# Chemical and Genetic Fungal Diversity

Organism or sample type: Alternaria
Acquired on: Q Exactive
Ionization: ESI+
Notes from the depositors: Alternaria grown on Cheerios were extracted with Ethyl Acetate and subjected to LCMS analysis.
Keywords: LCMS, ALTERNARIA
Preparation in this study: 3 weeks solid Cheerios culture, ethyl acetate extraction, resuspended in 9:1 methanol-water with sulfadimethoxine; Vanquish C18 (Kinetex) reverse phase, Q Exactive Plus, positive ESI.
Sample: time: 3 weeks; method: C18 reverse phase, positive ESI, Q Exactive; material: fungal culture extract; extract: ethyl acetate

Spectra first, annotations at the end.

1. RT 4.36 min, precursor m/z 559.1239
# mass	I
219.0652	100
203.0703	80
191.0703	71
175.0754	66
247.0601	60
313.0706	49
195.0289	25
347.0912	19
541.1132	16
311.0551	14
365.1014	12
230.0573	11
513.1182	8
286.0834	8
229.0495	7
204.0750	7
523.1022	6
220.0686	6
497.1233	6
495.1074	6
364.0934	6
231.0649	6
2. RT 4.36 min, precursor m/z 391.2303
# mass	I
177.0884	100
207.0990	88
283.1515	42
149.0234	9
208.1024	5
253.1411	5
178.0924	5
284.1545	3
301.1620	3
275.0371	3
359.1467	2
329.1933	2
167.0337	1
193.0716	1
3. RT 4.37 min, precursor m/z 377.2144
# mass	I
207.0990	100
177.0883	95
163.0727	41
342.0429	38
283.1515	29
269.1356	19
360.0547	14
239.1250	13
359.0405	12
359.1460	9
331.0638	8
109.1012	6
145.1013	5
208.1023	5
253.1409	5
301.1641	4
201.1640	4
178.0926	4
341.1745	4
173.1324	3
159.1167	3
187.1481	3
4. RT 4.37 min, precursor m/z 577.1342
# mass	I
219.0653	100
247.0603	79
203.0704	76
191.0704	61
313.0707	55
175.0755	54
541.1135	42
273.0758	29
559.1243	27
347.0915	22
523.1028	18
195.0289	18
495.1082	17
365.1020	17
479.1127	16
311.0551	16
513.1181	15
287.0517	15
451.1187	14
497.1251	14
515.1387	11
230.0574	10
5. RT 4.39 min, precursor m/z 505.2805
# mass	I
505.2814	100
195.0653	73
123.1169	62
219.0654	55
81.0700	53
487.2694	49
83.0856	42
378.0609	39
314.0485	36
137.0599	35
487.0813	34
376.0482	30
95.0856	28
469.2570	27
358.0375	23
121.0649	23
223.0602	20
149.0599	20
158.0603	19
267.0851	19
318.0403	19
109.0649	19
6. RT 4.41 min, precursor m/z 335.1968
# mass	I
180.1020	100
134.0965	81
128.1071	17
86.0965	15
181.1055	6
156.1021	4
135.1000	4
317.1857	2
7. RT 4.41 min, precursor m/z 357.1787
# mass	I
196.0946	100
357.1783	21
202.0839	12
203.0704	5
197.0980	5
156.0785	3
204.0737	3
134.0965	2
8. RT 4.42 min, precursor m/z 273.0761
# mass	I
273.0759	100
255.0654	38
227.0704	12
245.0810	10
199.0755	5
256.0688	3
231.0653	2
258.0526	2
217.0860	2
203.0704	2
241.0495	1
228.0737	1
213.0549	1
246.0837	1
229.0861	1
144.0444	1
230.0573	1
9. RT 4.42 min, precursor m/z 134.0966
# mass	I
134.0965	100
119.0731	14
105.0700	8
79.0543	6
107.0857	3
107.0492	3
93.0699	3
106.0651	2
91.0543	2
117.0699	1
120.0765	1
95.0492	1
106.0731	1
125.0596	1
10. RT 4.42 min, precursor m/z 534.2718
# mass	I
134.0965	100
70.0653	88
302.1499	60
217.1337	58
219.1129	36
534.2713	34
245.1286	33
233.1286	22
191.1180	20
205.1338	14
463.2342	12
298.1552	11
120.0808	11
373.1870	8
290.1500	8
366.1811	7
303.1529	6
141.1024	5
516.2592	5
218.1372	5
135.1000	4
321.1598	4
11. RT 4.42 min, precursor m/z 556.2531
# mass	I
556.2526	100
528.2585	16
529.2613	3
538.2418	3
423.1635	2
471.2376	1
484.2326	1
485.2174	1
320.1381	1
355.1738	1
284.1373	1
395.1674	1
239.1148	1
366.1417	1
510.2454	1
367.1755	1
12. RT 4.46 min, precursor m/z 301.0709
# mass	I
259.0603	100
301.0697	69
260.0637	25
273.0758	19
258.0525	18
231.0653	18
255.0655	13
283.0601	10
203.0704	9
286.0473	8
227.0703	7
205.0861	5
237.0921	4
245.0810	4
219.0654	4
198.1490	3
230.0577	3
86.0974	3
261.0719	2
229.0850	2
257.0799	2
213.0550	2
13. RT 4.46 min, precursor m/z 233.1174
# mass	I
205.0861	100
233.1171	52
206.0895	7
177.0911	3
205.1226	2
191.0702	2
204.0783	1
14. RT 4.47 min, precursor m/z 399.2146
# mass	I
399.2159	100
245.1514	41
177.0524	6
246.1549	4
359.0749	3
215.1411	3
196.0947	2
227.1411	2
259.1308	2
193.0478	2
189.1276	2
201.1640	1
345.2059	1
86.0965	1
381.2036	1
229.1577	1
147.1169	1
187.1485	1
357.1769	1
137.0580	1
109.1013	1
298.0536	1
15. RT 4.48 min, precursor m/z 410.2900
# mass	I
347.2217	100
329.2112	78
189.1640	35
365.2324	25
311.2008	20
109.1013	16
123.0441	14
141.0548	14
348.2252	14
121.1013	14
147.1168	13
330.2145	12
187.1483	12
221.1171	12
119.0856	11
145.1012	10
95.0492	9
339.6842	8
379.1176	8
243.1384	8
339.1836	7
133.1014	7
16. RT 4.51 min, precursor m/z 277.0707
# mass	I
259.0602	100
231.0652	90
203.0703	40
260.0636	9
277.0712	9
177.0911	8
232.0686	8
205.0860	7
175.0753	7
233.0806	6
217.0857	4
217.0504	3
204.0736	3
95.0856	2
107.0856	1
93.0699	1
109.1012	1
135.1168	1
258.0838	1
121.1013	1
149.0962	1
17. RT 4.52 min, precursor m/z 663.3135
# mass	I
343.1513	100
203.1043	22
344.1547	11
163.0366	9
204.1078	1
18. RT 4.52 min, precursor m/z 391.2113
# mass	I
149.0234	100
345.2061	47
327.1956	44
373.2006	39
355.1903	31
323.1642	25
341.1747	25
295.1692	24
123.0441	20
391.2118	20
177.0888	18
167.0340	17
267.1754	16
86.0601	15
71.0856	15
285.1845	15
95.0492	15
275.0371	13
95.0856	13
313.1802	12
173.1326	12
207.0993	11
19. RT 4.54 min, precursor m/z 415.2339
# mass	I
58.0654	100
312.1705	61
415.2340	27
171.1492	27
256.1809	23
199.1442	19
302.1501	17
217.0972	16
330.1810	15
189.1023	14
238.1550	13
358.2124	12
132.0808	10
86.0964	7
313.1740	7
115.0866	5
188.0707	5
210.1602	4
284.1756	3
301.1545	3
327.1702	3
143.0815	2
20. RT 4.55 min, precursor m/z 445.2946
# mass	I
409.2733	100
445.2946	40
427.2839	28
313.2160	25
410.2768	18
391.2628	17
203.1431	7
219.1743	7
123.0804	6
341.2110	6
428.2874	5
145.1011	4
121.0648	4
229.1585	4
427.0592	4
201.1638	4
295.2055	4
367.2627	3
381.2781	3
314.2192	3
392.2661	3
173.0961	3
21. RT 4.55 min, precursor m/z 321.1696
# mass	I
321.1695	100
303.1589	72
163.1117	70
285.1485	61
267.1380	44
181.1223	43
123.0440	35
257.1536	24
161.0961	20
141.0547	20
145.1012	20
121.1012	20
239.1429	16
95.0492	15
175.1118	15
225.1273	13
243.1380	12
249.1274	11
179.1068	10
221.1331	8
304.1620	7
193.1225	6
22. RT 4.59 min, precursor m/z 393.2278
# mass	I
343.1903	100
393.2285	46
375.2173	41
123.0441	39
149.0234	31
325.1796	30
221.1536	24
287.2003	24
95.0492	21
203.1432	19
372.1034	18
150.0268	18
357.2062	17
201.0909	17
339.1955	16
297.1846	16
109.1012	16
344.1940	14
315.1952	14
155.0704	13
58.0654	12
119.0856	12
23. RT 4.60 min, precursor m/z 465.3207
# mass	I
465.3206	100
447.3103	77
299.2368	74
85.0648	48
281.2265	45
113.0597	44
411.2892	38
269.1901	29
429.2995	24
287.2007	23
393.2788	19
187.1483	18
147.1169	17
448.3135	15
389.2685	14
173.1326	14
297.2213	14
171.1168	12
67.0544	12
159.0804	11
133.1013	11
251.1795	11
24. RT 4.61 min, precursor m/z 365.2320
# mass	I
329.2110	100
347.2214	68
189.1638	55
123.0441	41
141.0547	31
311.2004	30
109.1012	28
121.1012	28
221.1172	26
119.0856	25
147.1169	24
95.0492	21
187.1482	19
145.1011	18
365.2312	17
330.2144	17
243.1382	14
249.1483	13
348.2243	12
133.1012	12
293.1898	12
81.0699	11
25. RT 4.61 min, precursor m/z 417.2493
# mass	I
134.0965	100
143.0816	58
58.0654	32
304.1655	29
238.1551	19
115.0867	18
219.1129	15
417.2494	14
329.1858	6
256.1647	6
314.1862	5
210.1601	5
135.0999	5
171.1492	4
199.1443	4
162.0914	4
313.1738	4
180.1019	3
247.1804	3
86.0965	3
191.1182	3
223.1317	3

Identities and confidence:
1 (559.1239): Ion formula C30H23O11+; adduct and structure open. Possibly an in-source product of 4.
Annotated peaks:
- m/z 541.1132 C30H21O10+ loss of H2O
- m/z 523.1022 C30H19O9+ loss of 2 H2O
- m/z 513.1182 C29H21O9+ loss of CH2O2
- m/z 497.1233 C29H21O8+ loss of CH2O3
- m/z 495.1074 C29H19O8+ loss of CH2O2 + H2O
- m/z 365.1014 C21H17O6+
- m/z 347.0912 C21H15O5+
- m/z 313.0706 C17H13O6+
- m/z 311.0551 C17H11O6+
- m/z 247.0601 C13H11O5+
- m/z 231.0649 C13H11O4+
- m/z 230.0573 C13H10O4+•
- m/z 229.0495 C13H9O4+
- m/z 219.0652 C12H11O4+
- m/z 203.0703 C12H11O3+
- m/z 195.0289 C9H7O5+
- m/z 191.0703 C11H11O3+
- m/z 175.0754 C11H11O2+
2 (391.2303): C15H30N6O6, seen as [M+H]+. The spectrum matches Hexa(methoxymethyl)melamine, COCN(COC)c1nc(N(COC)COC)nc(N(COC)COC)n1 (MSI level 2). (Organic nitrogen compounds / Organonitrogen compounds).
Annotated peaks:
- m/z 329.1933 C13H25N6O4+ loss of C2H6O2
- m/z 301.1620 C11H21N6O4+ loss of C4H10O2
- m/z 207.0990 C8H11N6O+
- m/z 177.0884 C7H9N6+
3 (377.2144): COCN(CO)c1nc(N(COC)COC)nc(N(COC)COC)n1; C14H28N6O6, [M+H]+. No standard was run. Likely class: Organonitrogen compounds.
Possible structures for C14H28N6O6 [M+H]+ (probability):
- 91% COCN(CO)c1nc(N(COC)COC)nc(N(COC)COC)n1
- 9% something else
Annotated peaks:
- m/z 283.1515 C11H19N6O3+ loss of C3H10O3
- m/z 207.0990 C8H11N6O+
- m/z 177.0883 C7H9N6+
- m/z 163.0727 C6H7N6+
- m/z 109.1012 C8H13+
4 (577.1342): Likely formula C30H24O12 ([M+H]+, ion C30H25O12+).
Annotated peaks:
- m/z 559.1243 C30H23O11+ loss of H2O
- m/z 541.1135 C30H21O10+ loss of 2 H2O
- m/z 523.1028 C30H19O9+ loss of 3 H2O
- m/z 513.1181 C29H21O9+ loss of CH2O2 + H2O
- m/z 497.1251 C29H21O8+ loss of CH4O4
- m/z 495.1082 C29H19O8+ loss of CH6O4
- m/z 479.1127 C29H19O7+ loss of CH6O5
- m/z 451.1187 C28H19O6+
- m/z 365.1020 C21H17O6+
- m/z 347.0915 C21H15O5+
- m/z 313.0707 C17H13O6+
- m/z 311.0551 C17H11O6+
- m/z 273.0758 C15H13O5+
- m/z 247.0603 C13H11O5+
- m/z 219.0653 C12H11O4+
- m/z 203.0704 C12H11O3+
- m/z 195.0289 C9H7O5+
- m/z 191.0704 C11H11O3+
- m/z 175.0755 C11H11O2+
5 (505.2805): Ion formula C28H41O8+; adduct and structure open. Confidence 0.93.
Annotated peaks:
- m/z 505.2814 precursor
- m/z 487.2694 C28H39O7+ loss of H2O
- m/z 223.0602 C11H11O5+
- m/z 219.0654 C12H11O4+
- m/z 195.0653 C10H11O4+
- m/z 149.0599 C9H9O2+
- m/z 137.0599 C8H9O2+
- m/z 123.1169 C9H15+
- m/z 121.0649 C8H9O+
- m/z 109.0649 C7H9O+
- m/z 95.0856 C7H11+
- m/z 83.0856 C6H11+
- m/z 81.0700 C6H9+
6 (335.1968): Likely formula C18H26N2O4 ([M+H]+, ion C18H27N2O4+). Likely class: Carboxylic acids and derivatives. Confidence 1.00.
Possible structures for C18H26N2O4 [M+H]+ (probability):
- 24% Simplicilliumtide H, CCC(C)C(NC(C)=O)C(=O)N(C)C(Cc1ccccc1)C(=O)O
- 6% CC(=O)NC(CC(C)C)C(=O)N(C)C(Cc1ccccc1)C(=O)O (in silico)
- 70% something else
Annotated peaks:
- m/z 180.1020 C10H14NO2+
- m/z 134.0965 C9H12N+
- m/z 128.1071 C7H14NO+
- m/z 86.0965 C5H12N+
7 (357.1787): Likely formula C18H26N2O4 ([M+Na]+, ion C18H26N2NaO4+). Likely class: Carboxylic acids and derivatives.
Possible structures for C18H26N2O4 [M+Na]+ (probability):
- 28% Simplicilliumtide H, CCC(C)C(NC(C)=O)C(=O)N(C)C(Cc1ccccc1)C(=O)O
- 10% CC(=O)NC(CC(C)C)C(=O)N(C)C(Cc1ccccc1)C(=O)O (in silico)
- 6% CC(NC(=O)C(C)(C)C)C(=O)N(C)C(Cc1ccccc1)C(=O)O
- 56% something else
Annotated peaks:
- m/z 357.1783 precursor
- m/z 203.0704 C12H11O3+
- m/z 202.0839 C10H13NNaO2+
- m/z 196.0946 C8H15NNaO3+
8 (273.0761): Ion formula C15H13O5+; adduct and structure open. Confidence 1.00.
Annotated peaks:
- m/z 273.0759 precursor
- m/z 255.0654 C15H11O4+ loss of H2O
- m/z 245.0810 C14H13O4+ loss of CO
- m/z 231.0653 C13H11O4+ loss of C2H2O
- m/z 227.0704 C14H11O3+ loss of CH2O2
- m/z 217.0860 C13H13O3+ loss of C2O2
- m/z 203.0704 C12H11O3+ loss of C3H2O2
- m/z 199.0755 C13H11O2+ loss of C2H2O3
9 (134.0966): Ion formula C9H12N+; adduct and structure open. May be an in-source fragment. Confidence 1.00.
Annotated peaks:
- m/z 134.0965 precursor
- m/z 119.0731 C8H9N+•
- m/z 117.0699 C9H9+ loss of NH3
- m/z 107.0857 C8H11+ loss of HCN
- m/z 106.0651 C7H8N+ loss of C2H4
- m/z 105.0700 C8H9+ loss of CH3N
- m/z 93.0699 C7H9+ loss of C2H3N
- m/z 91.0543 C7H7+ loss of C2H5N
- m/z 79.0543 C6H7+ loss of C3H5N
10 (534.2718): Likely formula C29H35N5O5 ([M+H]+, ion C29H36N5O5+). Likely class: Carboxylic acids and derivatives. Confidence 1.00.
Possible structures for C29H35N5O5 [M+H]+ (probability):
- 20% CC1NC(=O)C(Cc2ccccc2)N(C)C(=O)CNC(=O)C(Cc2ccccc2)NC(=O)C2CCCN2C1=O (in silico)
- 80% something else
Annotated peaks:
- m/z 534.2713 precursor
- m/z 516.2592 C29H34N5O4+ loss of H2O
- m/z 463.2342 C26H31N4O4+ loss of C3H5NO
- m/z 373.1870 C19H25N4O4+
- m/z 366.1811 C21H24N3O3+
- m/z 321.1598 C20H21N2O2+
- m/z 302.1499 C16H20N3O3+
- m/z 298.1552 C17H20N3O2+
- m/z 290.1500 C15H20N3O3+
- m/z 245.1286 C14H17N2O2+
- m/z 233.1286 C13H17N2O2+
- m/z 219.1129 C12H15N2O2+
- m/z 217.1337 C13H17N2O+
- m/z 205.1338 C12H17N2O+
- m/z 191.1180 C11H15N2O+
- m/z 141.1024 C7H13N2O+
- m/z 134.0965 C9H12N+
- m/z 120.0808 C8H10N+
- m/z 70.0653 C4H8N+
11 (556.2531): Likely formula C29H35N5O5 ([M+Na]+, ion C29H35N5NaO5+). Likely class: Carboxylic acids and derivatives.
Annotated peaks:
- m/z 556.2526 precursor
- m/z 538.2418 C29H33N5NaO4+ loss of H2O
- m/z 528.2585 C28H35N5NaO4+ loss of CO
- m/z 484.2326 C26H31N5NaO3+ loss of C3H4O2
- m/z 471.2376 C26H32N4NaO3+ loss of C3H3NO2
- m/z 423.1635 C20H24N4NaO5+
- m/z 355.1738 C17H24N4NaO3+
12 (301.0709): Precursor ion composition C16H13O6+; no structure assigned.
Annotated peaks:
- m/z 301.0697 precursor
- m/z 283.0601 C16H11O5+ loss of H2O
- m/z 273.0758 C15H13O5+ loss of CO
- m/z 259.0603 C14H11O5+ loss of C2H2O
- m/z 258.0525 C14H10O5+•
- m/z 255.0655 C15H11O4+ loss of CH2O2
- m/z 245.0810 C14H13O4+ loss of C2O2
- m/z 231.0653 C13H11O4+ loss of C3H2O2
- m/z 227.0703 C14H11O3+ loss of C2H2O3
- m/z 203.0704 C12H11O3+ loss of C4H2O3
13 (233.1174): Ion formula C14H17O3+; adduct and structure open. Confidence 0.99.
Annotated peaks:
- m/z 233.1171 precursor
- m/z 205.0861 C12H13O3+ loss of C2H4
14 (399.2146): Likely formula C22H32O5 ([M+Na]+, ion C22H32NaO5+).
Annotated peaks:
- m/z 399.2159 precursor
- m/z 259.1308 C14H20NaO3+
- m/z 245.1514 C14H22NaO2+
- m/z 227.1411 C14H20NaO+
- m/z 215.1411 C13H20NaO+
- m/z 177.0524 C8H10NaO3+
15 (410.2900): Likely formula C23H36O5 ([M+NH4]+, ion C23H40NO5+). Likely class: Prenol lipids.
Annotated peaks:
- m/z 365.2324 C21H33O5+ loss of C2H7N
- m/z 347.2217 C21H31O4+ loss of C2H9NO
- m/z 329.2112 C21H29O3+ loss of C2H11NO2
- m/z 311.2008 C21H27O2+ loss of C2H13NO3
- m/z 221.1171 C13H17O3+
- m/z 189.1640 C14H21+
- m/z 187.1483 C14H19+
- m/z 147.1168 C11H15+
- m/z 145.1012 C11H13+
- m/z 141.0548 C7H9O3+
- m/z 133.1014 C10H13+
- m/z 123.0441 C7H7O2+
- m/z 119.0856 C9H11+
- m/z 109.1013 C8H13+
- m/z 95.0492 C6H7O+
16 (277.0707): Likely formula C14H12O6 ([M+H]+, ion C14H13O6+).
Annotated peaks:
- m/z 277.0712 precursor
- m/z 259.0602 C14H11O5+ loss of H2O
- m/z 233.0806 C13H13O4+ loss of CO2
- m/z 231.0652 C13H11O4+ loss of CH2O2
- m/z 205.0860 C12H13O3+ loss of C2O3
- m/z 203.0703 C12H11O3+ loss of C2H2O3
- m/z 177.0911 C11H13O2+ loss of C3O4
- m/z 175.0753 C11H11O2+
17 (663.3135): Ion formula C36H48NaO10+; adduct and structure open.
Annotated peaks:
- m/z 343.1513 C18H24NaO5+
- m/z 203.1043 C11H16NaO2+
- m/z 163.0366 C7H8NaO3+
18 (391.2113): Ion formula C22H31O6+; adduct and structure open. Confidence 0.99.
Annotated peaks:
- m/z 391.2118 precursor
- m/z 373.2006 C22H29O5+ loss of H2O
- m/z 355.1903 C22H27O4+ loss of 2 H2O
- m/z 345.2061 C21H29O4+ loss of CH2O2
- m/z 341.1747 C21H25O4+ loss of CH6O2
- m/z 327.1956 C21H27O3+ loss of CH2O2 + H2O
- m/z 323.1642 C21H23O3+ loss of CH8O3
- m/z 313.1802 C20H25O3+ loss of C2H6O3
- m/z 295.1692 C20H23O2+ loss of C2H8O4
- m/z 285.1845 C19H25O2+
- m/z 267.1754 C19H23O+
- m/z 173.1326 C13H17+
- m/z 167.0340 C8H7O4+
- m/z 149.0234 C8H5O3+
- m/z 123.0441 C7H7O2+
- m/z 95.0856 C7H11+
- m/z 95.0492 C6H7O+
- m/z 71.0856 C5H11+
19 (415.2339): Neutral formula C22H30N4O4 ([M+H]+); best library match Tentoxin, SMILES CC(C)CC1NC(=O)C(C)N(C)C(=O)CNC(=O)C(=Cc2ccccc2)N(C)C1=O. Isomers are not excluded.
Annotated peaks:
- m/z 415.2340 precursor
- m/z 358.2124 C20H28N3O3+ loss of C2H3NO
- m/z 330.1810 C18H24N3O3+ loss of C4H7NO
- m/z 327.1702 C19H23N2O3+ loss of C3H8N2O
- m/z 312.1705 C18H22N3O2+
- m/z 302.1501 C16H20N3O3+
- m/z 301.1545 C17H21N2O3+
- m/z 284.1756 C17H22N3O+
- m/z 256.1809 C16H22N3+
- m/z 238.1550 C12H20N3O2+
- m/z 217.0972 C12H13N2O2+
- m/z 210.1602 C11H20N3O+
- m/z 199.1442 C10H19N2O2+
- m/z 189.1023 C11H13N2O+
- m/z 188.0707 C11H10NO2+
- m/z 171.1492 C9H19N2O+
- m/z 143.0815 C6H11N2O2+
- m/z 132.0808 C9H10N+
- m/z 115.0866 C5H11N2O+
- m/z 86.0964 C5H12N+
- m/z 58.0654 C3H8N+
20 (445.2946): Ion formula C27H41O5+; adduct and structure open.
Annotated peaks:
- m/z 445.2946 precursor
- m/z 427.2839 C27H39O4+ loss of H2O
- m/z 409.2733 C27H37O3+ loss of 2 H2O
- m/z 391.2628 C27H35O2+ loss of 3 H2O
- m/z 341.2110 C22H29O3+
- m/z 313.2160 C21H29O2+
- m/z 219.1743 C15H23O+
- m/z 203.1431 C14H19O+
- m/z 123.0804 C8H11O+
21 (321.1696): Ion formula C18H25O5+; adduct and structure open. Confidence 1.00.
Annotated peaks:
- m/z 321.1695 precursor
- m/z 303.1589 C18H23O4+ loss of H2O
- m/z 285.1485 C18H21O3+ loss of 2 H2O
- m/z 267.1380 C18H19O2+ loss of 3 H2O
- m/z 257.1536 C17H21O2+ loss of CH2O2 + H2O
- m/z 249.1274 C18H17O+ loss of H8O4
- m/z 243.1380 C16H19O2+ loss of C2H6O3
- m/z 239.1429 C17H19O+ loss of CH6O4
- m/z 225.1273 C16H17O+ loss of C2H8O4
- m/z 221.1331 C17H17+
- m/z 193.1225 C12H17O2+
- m/z 181.1223 C11H17O2+
- m/z 179.1068 C11H15O2+
- m/z 175.1118 C12H15O+
- m/z 163.1117 C11H15O+
- m/z 161.0961 C11H13O+
- m/z 145.1012 C11H13+
- m/z 141.0547 C7H9O3+
- m/z 123.0440 C7H7O2+
- m/z 95.0492 C6H7O+
22 (393.2278): Ion formula C22H33O6+; adduct and structure open. Likely class: Prenol lipids. Confidence 1.00.
Annotated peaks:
- m/z 393.2285 precursor
- m/z 375.2173 C22H31O5+ loss of H2O
- m/z 357.2062 C22H29O4+ loss of 2 H2O
- m/z 343.1903 C21H27O4+ loss of CH6O2
- m/z 339.1955 C22H27O3+ loss of 3 H2O
- m/z 325.1796 C21H25O3+ loss of CH8O3
- m/z 315.1952 C20H27O3+ loss of C2H6O3
- m/z 297.1846 C20H25O2+ loss of C2H8O4
- m/z 287.2003 C19H27O2+
- m/z 221.1536 C14H21O2+
- m/z 203.1432 C14H19O+
- m/z 201.0909 C13H13O2+
- m/z 155.0704 C8H11O3+
- m/z 149.0234 C8H5O3+
- m/z 123.0441 C7H7O2+
- m/z 119.0856 C9H11+
- m/z 109.1012 C8H13+
- m/z 95.0492 C6H7O+
23 (465.3207): Ion formula C27H45O6+; adduct and structure open. Likely class: Steroids and steroid derivatives.
Annotated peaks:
- m/z 465.3206 precursor
- m/z 447.3103 C27H43O5+ loss of H2O
- m/z 429.2995 C27H41O4+ loss of 2 H2O
- m/z 411.2892 C27H39O3+ loss of 3 H2O
- m/z 393.2788 C27H37O2+ loss of H8O4
- m/z 389.2685 C24H37O4+ loss of C3H8O2
- m/z 299.2368 C21H31O+
- m/z 287.2007 C19H27O2+
- m/z 251.1795 C19H23+
- m/z 187.1483 C14H19+
- m/z 173.1326 C13H17+
- m/z 171.1168 C13H15+
- m/z 159.0804 C11H11O+
- m/z 147.1169 C11H15+
- m/z 133.1013 C10H13+
- m/z 113.0597 C6H9O2+
- m/z 85.0648 C5H9O+
- m/z 67.0544 C5H7+
24 (365.2320): Ion formula C21H33O5+; adduct and structure open. Confidence 1.00.
Annotated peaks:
- m/z 365.2312 precursor
- m/z 347.2214 C21H31O4+ loss of H2O
- m/z 329.2110 C21H29O3+ loss of 2 H2O
- m/z 311.2004 C21H27O2+ loss of 3 H2O
- m/z 293.1898 C21H25O+ loss of H8O4
- m/z 249.1483 C15H21O3+
- m/z 221.1172 C13H17O3+
- m/z 189.1638 C14H21+
- m/z 187.1482 C14H19+
- m/z 147.1169 C11H15+
- m/z 145.1011 C11H13+
- m/z 141.0547 C7H9O3+
- m/z 133.1012 C10H13+
- m/z 123.0441 C7H7O2+
- m/z 119.0856 C9H11+
- m/z 109.1012 C8H13+
- m/z 95.0492 C6H7O+
- m/z 81.0699 C6H9+
25 (417.2493): Likely formula C22H32N4O4 ([M+H]+, ion C22H33N4O4+). Likely class: Carboxylic acids and derivatives. Confidence 1.00.
Possible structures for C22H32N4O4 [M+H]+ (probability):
- 14% CC(C)CC1N=C(O)C(C)N(C)C(=O)CN=C(O)C(Cc2ccccc2)N(C)C1=O
- 3% CC(C)CC1NC(=O)C(Cc2ccccc2)N(C)C(=O)CNC(=O)C(C)N(C)C1=O (in silico)
- 83% something else
Annotated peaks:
- m/z 417.2494 precursor
- m/z 329.1858 C19H25N2O3+ loss of C3H8N2O
- m/z 314.1862 C18H24N3O2+
- m/z 304.1655 C16H22N3O3+
- m/z 238.1551 C12H20N3O2+
- m/z 219.1129 C12H15N2O2+
- m/z 210.1601 C11H20N3O+
- m/z 199.1443 C10H19N2O2+
- m/z 171.1492 C9H19N2O+
- m/z 162.0914 C10H12NO+
- m/z 143.0816 C6H11N2O2+
- m/z 134.0965 C9H12N+
- m/z 115.0867 C5H11N2O+
- m/z 58.0654 C3H8N+
